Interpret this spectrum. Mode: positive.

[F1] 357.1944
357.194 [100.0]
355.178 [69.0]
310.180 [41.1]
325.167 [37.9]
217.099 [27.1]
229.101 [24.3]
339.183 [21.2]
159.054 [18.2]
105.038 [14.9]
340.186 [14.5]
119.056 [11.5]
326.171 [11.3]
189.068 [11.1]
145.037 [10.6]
Precursor ion composition C17H30N2O4P+; no structure assigned. Retention 4.3 min.

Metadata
Species: Lobophytum sp.
Instrument: maXis
Sample metadata: material: soft coral extract
Title: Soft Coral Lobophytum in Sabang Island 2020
